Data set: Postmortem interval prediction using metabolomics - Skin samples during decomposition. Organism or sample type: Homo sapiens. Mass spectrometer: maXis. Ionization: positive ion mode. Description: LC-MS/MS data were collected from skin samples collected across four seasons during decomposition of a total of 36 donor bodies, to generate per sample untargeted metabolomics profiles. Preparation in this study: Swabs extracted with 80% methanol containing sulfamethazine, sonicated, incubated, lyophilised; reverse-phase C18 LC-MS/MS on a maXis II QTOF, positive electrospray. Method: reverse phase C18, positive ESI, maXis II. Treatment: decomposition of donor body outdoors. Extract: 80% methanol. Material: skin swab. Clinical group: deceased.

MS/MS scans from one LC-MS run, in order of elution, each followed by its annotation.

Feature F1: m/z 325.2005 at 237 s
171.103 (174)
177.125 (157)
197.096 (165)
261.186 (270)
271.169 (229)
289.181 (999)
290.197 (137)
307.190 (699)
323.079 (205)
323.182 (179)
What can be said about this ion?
Ion formula C18H29O5+; adduct and structure open. (p = 0.92).
Fragment ions: 171.103 = C9H15O3+ | 261.186 = C17H25O2+ (CH2O2 + H2O lost) | 271.169 = C18H23O2+ (3 H2O lost) | 289.181 = C18H25O3+ (2 H2O lost) | 307.190 = C18H27O4+ (H2O lost)

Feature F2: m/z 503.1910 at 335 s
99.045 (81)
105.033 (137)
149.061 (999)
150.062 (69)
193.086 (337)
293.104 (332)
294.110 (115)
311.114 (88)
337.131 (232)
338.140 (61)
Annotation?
Likely formula C26H30O10 ([M+H]+, ion C26H31O10+). (p = 0.93).
Structure candidates for C26H30O10 [M+H]+, most likely first: O=C(CCC(=O)OCCOCCOC(=O)c1ccccc1)OCCOCCOC(=O)c1ccccc1 (in silico): 0.22 | something else: 0.78
Fragment ions: 99.045 = C5H7O2+ | 105.033 = C7H5O+ | 149.061 = C9H9O2+ | 193.086 = C11H13O3+ | 293.104 = C15H17O6+ | 311.114 = C15H19O7+ | 337.131 = C17H21O7+

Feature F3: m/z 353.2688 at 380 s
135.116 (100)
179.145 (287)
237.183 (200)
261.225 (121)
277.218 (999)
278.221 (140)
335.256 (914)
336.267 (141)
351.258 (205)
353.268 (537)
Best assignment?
Best ion formula, uncertain: C21H37O4+. (p = 0.77).
Fragment ions: 135.116 = C10H15+ | 237.183 = C15H25O2+ | 277.218 = C18H29O2+ (C3H8O2 lost) | 335.256 = C21H35O3+ (H2O lost) | 353.268 = C21H37O4+ precursor

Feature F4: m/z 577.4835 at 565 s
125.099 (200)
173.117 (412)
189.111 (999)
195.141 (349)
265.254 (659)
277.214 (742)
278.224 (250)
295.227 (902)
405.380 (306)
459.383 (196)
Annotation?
Ion formula C36H65O5+; adduct and structure open. (p = 0.98).
Fragment ions: 173.117 = C9H17O3+ | 189.111 = C9H17O4+ | 265.254 = C18H33O+ | 277.214 = C18H29O2+ | 295.227 = C18H31O3+ | 459.383 = C30H51O3+
